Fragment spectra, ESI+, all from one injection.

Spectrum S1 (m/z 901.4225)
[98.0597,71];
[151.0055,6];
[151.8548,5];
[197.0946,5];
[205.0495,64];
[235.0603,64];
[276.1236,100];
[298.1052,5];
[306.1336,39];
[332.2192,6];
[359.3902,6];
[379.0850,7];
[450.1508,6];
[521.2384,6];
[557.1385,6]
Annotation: Not annotated. Eluted at 9.3 min.

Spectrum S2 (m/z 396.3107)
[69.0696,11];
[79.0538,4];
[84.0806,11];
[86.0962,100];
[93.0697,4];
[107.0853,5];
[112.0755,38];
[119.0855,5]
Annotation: Tentative composition C23H42NO4+. Eluted at 9.5 min.
Peak assignments: 119.0855 = C9H11+; 112.0755 = C6H10NO+; 107.0853 = C8H11+; 93.0697 = C7H9+; 86.0962 = C5H12N+; 84.0806 = C5H10N+; 79.0538 = C6H7+; 69.0696 = C5H9+

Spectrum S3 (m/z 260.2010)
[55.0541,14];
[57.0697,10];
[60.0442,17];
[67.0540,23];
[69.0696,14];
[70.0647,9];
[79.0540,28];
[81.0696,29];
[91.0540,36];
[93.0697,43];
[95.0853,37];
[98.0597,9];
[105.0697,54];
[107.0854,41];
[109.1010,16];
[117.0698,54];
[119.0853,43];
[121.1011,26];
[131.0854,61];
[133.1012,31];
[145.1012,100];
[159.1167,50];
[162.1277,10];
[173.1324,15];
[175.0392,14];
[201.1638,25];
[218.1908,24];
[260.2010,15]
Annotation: Composition C17H26NO+; not identified further. Eluted at 9.4 min.
Peak assignments: 260.2010 = C17H26NO+ precursor; 218.1908 = C15H24N+ (C2H2O lost); 201.1638 = C15H21+ (C2H5NO lost); 173.1324 = C13H17+ (C4H9NO lost); 162.1277 = C11H16N+ (C6H10O lost); 159.1167 = C12H15+ (C5H11NO lost); 145.1012 = C11H13+ (C6H13NO lost); 133.1012 = C10H13+ (C7H13NO lost); 131.0854 = C10H11+ (C7H15NO lost); 121.1011 = C9H13+ (C8H13NO lost); 119.0853 = C9H11+ (C8H15NO lost); 117.0698 = C9H9+ (C8H17NO lost); 109.1010 = C8H13+ (C9H13NO lost); 107.0854 = C8H11+ (C9H15NO lost); 105.0697 = C8H9+ (C9H17NO lost); 98.0597 = C5H8NO+ (C12H18 lost); 95.0853 = C7H11+ (C10H15NO lost); 93.0697 = C7H9+ (C10H17NO lost); 91.0540 = C7H7+ (C10H19NO lost); 81.0696 = C6H9+ (C11H17NO lost); 79.0540 = C6H7+ (C11H19NO lost); 70.0647 = C4H8N+ (C13H18O lost); 69.0696 = C5H9+ (C12H17NO lost); 67.0540 = C5H7+ (C12H19NO lost); 60.0442 = C2H6NO+; 57.0697 = C4H9+; 55.0541 = C4H7+

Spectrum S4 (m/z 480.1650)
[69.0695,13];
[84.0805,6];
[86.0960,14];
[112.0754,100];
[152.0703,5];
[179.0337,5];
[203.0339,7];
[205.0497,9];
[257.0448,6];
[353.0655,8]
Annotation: Formula only (level 4): ion C26H26NO8+; adduct uncertain. Eluted at 9.3 min.
Peak assignments: 353.0655 = C19H13O7+ (C7H13NO lost); 257.0448 = C14H9O5+; 205.0497 = C11H9O4+; 203.0339 = C11H7O4+; 179.0337 = C9H7O4+; 152.0703 = C8H10NO2+; 112.0754 = C6H10NO+; 86.0960 = C5H12N+; 84.0805 = C5H10N+; 69.0695 = C5H9+

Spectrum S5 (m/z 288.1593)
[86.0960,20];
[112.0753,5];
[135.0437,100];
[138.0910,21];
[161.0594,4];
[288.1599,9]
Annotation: C17H21NO3, seen as [M+H]+. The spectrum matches Piperanine, O=C(C=CCCc1ccc2c(c1)OCO2)N1CCCCC1 (MSI level 2). (Benzodioxoles). Eluted at 9.5 min.
Peak assignments: 288.1599 = C17H22NO3+ precursor; 161.0594 = C10H9O2+ (C7H13NO lost); 138.0910 = C8H12NO+ (C9H10O2 lost); 135.0437 = C8H7O2+ methylenedioxybenzyl or methoxybenzoyl; 112.0753 = C6H10NO+ (C11H12O2 lost); 86.0960 = C5H12N+

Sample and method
Sample origin: Piper
Instrument: Orbitrap ID-X
Preparation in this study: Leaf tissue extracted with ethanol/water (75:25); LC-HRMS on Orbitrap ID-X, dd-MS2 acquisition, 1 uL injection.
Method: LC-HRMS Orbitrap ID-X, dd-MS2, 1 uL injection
Extract: ethanol/water 75:25
Material: leaf
Project: Piper Plants LC-HRMS Screening
